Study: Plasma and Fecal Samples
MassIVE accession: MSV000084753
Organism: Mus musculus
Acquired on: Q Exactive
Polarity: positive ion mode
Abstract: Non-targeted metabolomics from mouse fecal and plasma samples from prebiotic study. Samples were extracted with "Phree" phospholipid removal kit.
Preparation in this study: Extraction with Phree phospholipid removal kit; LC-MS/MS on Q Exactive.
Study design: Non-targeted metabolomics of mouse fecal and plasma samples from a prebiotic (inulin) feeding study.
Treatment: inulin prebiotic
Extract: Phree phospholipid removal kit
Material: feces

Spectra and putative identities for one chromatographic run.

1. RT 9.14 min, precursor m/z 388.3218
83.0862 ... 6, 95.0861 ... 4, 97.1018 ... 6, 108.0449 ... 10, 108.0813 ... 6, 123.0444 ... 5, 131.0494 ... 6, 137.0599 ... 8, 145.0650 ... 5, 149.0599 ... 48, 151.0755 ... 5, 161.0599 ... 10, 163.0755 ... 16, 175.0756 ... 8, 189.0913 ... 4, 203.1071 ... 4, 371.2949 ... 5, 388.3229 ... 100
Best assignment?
The ion is C25H42NO2+.
Peaks:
388.3229: C25H42NO2+ (precursor)
371.2949: C25H39O2+ (NH3 lost)
203.1071: C13H15O2+ (C12H27N lost)
189.0913: C12H13O2+ (C13H29N lost)
175.0756: C11H11O2+
163.0755: C10H11O2+
161.0599: C10H9O2+
151.0755: C9H11O2+
149.0599: C9H9O2+
145.0650: C10H9O+
137.0599: C8H9O2+
131.0494: C9H7O+
123.0444: C7H7O2+
108.0813: C7H10N+
108.0449: C6H6NO+
97.1018: C7H13+
95.0861: C7H11+
83.0862: C6H11+

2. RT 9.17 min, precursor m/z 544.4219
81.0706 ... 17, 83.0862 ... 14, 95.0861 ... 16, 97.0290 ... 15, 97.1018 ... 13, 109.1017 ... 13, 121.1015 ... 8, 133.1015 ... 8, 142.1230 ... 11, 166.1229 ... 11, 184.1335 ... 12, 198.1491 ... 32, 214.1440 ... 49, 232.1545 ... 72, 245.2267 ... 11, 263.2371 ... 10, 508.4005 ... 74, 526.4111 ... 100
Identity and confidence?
Formula C30H57NO7 ([M+H]+), rings plus double bonds: 3. No structure assigned.
Peaks:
526.4111: C30H56NO6+ (H2O lost)
508.4005: C30H54NO5+ (2 H2O lost)
263.2371: C18H31O+
245.2267: C18H29+
232.1545: C11H22NO4+
214.1440: C11H20NO3+
198.1491: C11H20NO2+
184.1335: C10H18NO2+
166.1229: C10H16NO+
142.1230: C8H16NO+
133.1015: C10H13+
121.1015: C9H13+
109.1017: C8H13+
97.1018: C7H13+
97.0290: C5H5O2+
95.0861: C7H11+
83.0862: C6H11+
81.0706: C6H9+

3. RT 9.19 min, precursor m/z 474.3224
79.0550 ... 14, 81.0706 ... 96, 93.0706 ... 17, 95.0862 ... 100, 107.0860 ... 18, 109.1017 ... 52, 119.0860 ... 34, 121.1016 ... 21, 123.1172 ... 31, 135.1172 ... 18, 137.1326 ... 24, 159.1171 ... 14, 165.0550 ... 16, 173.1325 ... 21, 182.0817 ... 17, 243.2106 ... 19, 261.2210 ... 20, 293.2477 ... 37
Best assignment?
The ion is C28H44NO5+.
Peaks:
293.2477: C19H33O2+ (C9H11NO3 lost)
261.2210: C18H29O+
243.2106: C18H27+
182.0817: C9H12NO3+
173.1325: C13H17+
165.0550: C9H9O3+
159.1171: C12H15+
137.1326: C10H17+
135.1172: C10H15+
123.1172: C9H15+
121.1016: C9H13+
119.0860: C9H11+
109.1017: C8H13+
107.0860: C8H11+
95.0862: C7H11+
93.0706: C7H9+
81.0706: C6H9+
79.0550: C6H7+

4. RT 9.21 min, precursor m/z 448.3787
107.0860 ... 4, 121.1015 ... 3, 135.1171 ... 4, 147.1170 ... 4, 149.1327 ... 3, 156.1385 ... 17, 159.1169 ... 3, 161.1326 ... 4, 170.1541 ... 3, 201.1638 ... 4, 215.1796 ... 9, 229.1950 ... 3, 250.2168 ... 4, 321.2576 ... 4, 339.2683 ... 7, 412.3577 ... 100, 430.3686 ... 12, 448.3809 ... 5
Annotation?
[M+H]+, C28H49NO3, CC(C)CNC(=O)CCC(C)C1CCC2C3C(O)CC4CC(O)CCC4(C)C3CCC12C, Chenodeoxycholyl Isobutylamine [level 2] The spectrum does not separate it from CC(C)CNC(=O)CCC(C)C1CCC2C3CCC4CC(O)CCC4(C)C3CC(O)C12C. Class: Lipids and lipid-like molecules > Steroids and steroid derivatives.
Peaks:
448.3809: C28H50NO3+ (precursor)
430.3686: C28H48NO2+ (H2O lost)
412.3577: C28H46NO+ (2 H2O lost)
250.2168: C16H28NO+ (C12H22O2 lost)
215.1796: C16H23+
201.1638: C15H21+
170.1541: C10H20NO+
161.1326: C12H17+
159.1169: C12H15+
156.1385: C9H18NO+
149.1327: C11H17+
147.1170: C11H15+
135.1171: C10H15+
121.1015: C9H13+
107.0860: C8H11+

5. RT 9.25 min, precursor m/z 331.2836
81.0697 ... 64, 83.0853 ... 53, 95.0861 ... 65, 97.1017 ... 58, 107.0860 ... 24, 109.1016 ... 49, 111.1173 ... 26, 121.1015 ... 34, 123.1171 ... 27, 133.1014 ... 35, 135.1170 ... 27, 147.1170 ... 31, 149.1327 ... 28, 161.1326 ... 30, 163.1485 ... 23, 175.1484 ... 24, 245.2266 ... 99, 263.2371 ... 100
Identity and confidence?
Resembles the [M+H]+ spectrum of Neodihydroprotolichesterinic acid (CC1C(=O)OC(CCCCCCCCCC(C)(C)C)C1C(=O)O, m/z 327.2530); the precursor differs by +H4. 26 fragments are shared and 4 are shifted. That gives C19H38O4 ([M+H]+). The scaffold is a hypothesis.
Peaks:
263.2371: C18H31O+ (CH8O3 lost)
245.2266: C18H29+ (CH10O4 lost)
175.1484: C13H19+ (C6H20O4 lost)
163.1485: C12H19+ (C7H20O4 lost)
161.1326: C12H17+ (C7H22O4 lost)
147.1170: C11H15+ (C8H24O4 lost)
135.1170: C10H15+ (C9H24O4 lost)
133.1014: C10H13+ (C9H26O4 lost)
123.1171: C9H15+
121.1015: C9H13+
111.1173: C8H15+
109.1016: C8H13+
107.0860: C8H11+
97.1017: C7H13+
95.0861: C7H11+
83.0853: C6H11+
81.0697: C6H9+

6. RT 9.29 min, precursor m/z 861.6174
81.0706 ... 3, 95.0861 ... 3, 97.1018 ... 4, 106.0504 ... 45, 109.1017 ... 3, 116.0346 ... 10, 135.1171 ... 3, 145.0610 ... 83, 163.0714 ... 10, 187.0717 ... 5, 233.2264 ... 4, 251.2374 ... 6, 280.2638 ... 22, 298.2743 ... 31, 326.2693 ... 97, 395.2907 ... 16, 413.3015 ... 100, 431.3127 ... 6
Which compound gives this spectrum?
The ion is C44H85N4O12+. Class: Carboxylic acids and derivatives.
Peaks:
431.3127: C22H43N2O6+
413.3015: C22H41N2O5+
395.2907: C22H39N2O4+
326.2693: C19H36NO3+
298.2743: C18H36NO2+
280.2638: C18H34NO+
251.2374: C17H31O+
233.2264: C17H29+
187.0717: C7H11N2O4+
163.0714: C5H11N2O4+
145.0610: C5H9N2O3+
116.0346: C4H6NO3+
106.0504: C3H8NO3+

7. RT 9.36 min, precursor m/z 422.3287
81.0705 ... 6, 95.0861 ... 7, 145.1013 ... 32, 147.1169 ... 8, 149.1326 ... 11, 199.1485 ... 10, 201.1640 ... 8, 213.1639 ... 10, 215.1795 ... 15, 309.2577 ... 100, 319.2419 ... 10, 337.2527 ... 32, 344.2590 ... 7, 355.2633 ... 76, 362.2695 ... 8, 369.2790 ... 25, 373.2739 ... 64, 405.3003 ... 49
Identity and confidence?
[M+NH4]+ of C25H40O4: methyl (3alpha)-3-hydroxy-12-oxocholan-24-oate, COC(=O)CCC(C)C1CCC2C3CCC4CC(O)CCC4(C)C3CC(=O)C12C, or an isomer much like it. Class: Steroids and steroid derivatives.
Peaks:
405.3003: C25H41O4+ (NH3 lost)
373.2739: C24H37O3+ (CH7NO lost)
369.2790: C25H37O2+ (2 H2O + NH3 lost)
362.2695: C22H36NO3+ (C3H8O lost)
355.2633: C24H35O2+ (CH9NO2 lost)
344.2590: C22H34NO2+ (C3H10O2 lost)
337.2527: C24H33O+ (CH11NO3 lost)
319.2419: C24H31+ (CH13NO4 lost)
309.2577: C23H33+ (C2H11NO4 lost)
215.1795: C16H23+
213.1639: C16H21+
201.1640: C15H21+
199.1485: C15H19+
149.1326: C11H17+
147.1169: C11H15+
145.1013: C11H13+
95.0861: C7H11+
81.0705: C6H9+
Candidates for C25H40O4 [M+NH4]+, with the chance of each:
0.35 methyl (3alpha)-3-hydroxy-12-oxocholan-24-oate, COC(=O)CCC(C)C1CCC2C3CCC4CC(O)CCC4(C)C3CC(=O)C12C
0.09 COC1CCC2(C)C(CCC3C2CC(=O)C2(C)C(C(C)CCC(=O)O)CCC32)C1
0.03 COC(=O)CCC(C)C1CCC2C3CCC4CCCCC4(C)C3C(O)C(=O)C12C
0.53 not listed

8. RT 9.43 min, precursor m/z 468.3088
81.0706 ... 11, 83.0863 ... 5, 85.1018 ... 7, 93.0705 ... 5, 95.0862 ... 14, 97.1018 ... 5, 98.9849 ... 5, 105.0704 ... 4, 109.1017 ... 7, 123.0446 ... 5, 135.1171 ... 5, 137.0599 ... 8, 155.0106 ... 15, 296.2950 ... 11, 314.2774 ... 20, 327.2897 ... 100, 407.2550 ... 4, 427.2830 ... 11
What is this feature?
lysophosphatidylethanolamine; LPE 17:0; C22H46NO7P; [M+H]+.
Peaks:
427.2830: C20H44O7P+ (C2H3N lost)
407.2550: C20H40O6P+ (C2H7NO lost)
327.2897: C20H39O3+ (C2H8NO4P lost)
296.2950: C19H38NO+ (C3H9O6P lost)
155.0106: C3H8O5P+
137.0599: C8H9O2+
135.1171: C10H15+
123.0446: C7H7O2+
109.1017: C8H13+
105.0704: C8H9+
98.9849: H4O4P+
97.1018: C7H13+
95.0862: C7H11+
93.0705: C7H9+
85.1018: C6H13+
83.0863: C6H11+
81.0706: C6H9+

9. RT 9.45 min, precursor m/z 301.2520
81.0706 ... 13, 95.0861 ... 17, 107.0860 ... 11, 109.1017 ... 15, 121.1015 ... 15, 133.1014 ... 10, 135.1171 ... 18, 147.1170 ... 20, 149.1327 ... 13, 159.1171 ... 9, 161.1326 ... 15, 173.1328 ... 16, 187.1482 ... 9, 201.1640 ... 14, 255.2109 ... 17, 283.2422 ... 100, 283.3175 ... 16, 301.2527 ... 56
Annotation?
The ion is C21H33O+. Class: Steroids and steroid derivatives.
Peaks:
301.2527: C21H33O+ (precursor)
283.2422: C21H31+ (H2O lost)
255.2109: C19H27+ (C2H6O lost)
201.1640: C15H21+ (C6H12O lost)
187.1482: C14H19+ (C7H14O lost)
173.1328: C13H17+ (C8H16O lost)
161.1326: C12H17+ (C9H16O lost)
159.1171: C12H15+ (C9H18O lost)
149.1327: C11H17+ (C10H16O lost)
147.1170: C11H15+ (C10H18O lost)
135.1171: C10H15+ (C11H18O lost)
133.1014: C10H13+ (C11H20O lost)
121.1015: C9H13+ (C12H20O lost)
109.1017: C8H13+ (C13H20O lost)
107.0860: C8H11+ (C13H22O lost)
95.0861: C7H11+
81.0706: C6H9+

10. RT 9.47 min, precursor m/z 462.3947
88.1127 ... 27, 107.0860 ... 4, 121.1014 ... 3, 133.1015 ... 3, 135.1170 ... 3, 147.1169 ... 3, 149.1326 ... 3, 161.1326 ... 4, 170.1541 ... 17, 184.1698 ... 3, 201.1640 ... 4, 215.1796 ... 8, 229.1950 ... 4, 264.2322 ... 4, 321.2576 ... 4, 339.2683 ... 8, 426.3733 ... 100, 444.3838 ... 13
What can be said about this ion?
Likely formula C29H51NO3 ([M+H]+, ion C29H52NO3+). Class: Steroids and steroid derivatives.
Peaks:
444.3838: C29H50NO2+ (H2O lost)
426.3733: C29H48NO+ (2 H2O lost)
215.1796: C16H23+
201.1640: C15H21+
170.1541: C10H20NO+
88.1127: C5H14N+

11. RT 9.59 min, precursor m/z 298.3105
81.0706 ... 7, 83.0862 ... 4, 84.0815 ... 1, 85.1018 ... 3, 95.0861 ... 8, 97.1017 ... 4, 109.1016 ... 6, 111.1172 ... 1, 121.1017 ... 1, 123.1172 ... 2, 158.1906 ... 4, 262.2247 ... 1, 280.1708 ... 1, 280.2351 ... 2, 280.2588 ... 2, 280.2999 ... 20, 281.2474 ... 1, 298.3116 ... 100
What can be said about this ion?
The ion is C19H40NO+.
Peaks:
298.3116: C19H40NO+ (precursor)
280.2999: C19H38N+ (H2O lost)
158.1906: C10H24N+ (C9H16O lost)
123.1172: C9H15+ (C10H25NO lost)
121.1017: C9H13+ (C10H27NO lost)
111.1172: C8H15+ (C11H25NO lost)
109.1016: C8H13+ (C11H27NO lost)
97.1017: C7H13+
95.0861: C7H11+
85.1018: C6H13+
84.0815: C5H10N+
83.0862: C6H11+
81.0706: C6H9+

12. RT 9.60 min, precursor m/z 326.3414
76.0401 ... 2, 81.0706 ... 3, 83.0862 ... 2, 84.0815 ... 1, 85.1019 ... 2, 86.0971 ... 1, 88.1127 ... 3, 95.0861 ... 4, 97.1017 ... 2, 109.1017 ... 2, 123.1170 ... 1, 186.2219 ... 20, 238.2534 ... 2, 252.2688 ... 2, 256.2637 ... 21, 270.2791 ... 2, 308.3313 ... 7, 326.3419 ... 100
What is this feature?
Likely formula C21H43NO ([M+H]+, ion C21H44NO+).
Peaks:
326.3419: C21H44NO+ (precursor)
308.3313: C21H42N+ (H2O lost)
270.2791: C17H36NO+ (C4H8 lost)
256.2637: C16H34NO+ (C5H10 lost)
252.2688: C17H34N+ (C4H10O lost)
238.2534: C16H32N+ (C5H12O lost)
186.2219: C12H28N+ (C9H16O lost)
123.1170: C9H15+
109.1017: C8H13+
97.1017: C7H13+
95.0861: C7H11+
88.1127: C5H14N+
86.0971: C5H12N+
85.1019: C6H13+
84.0815: C5H10N+
83.0862: C6H11+
81.0706: C6H9+
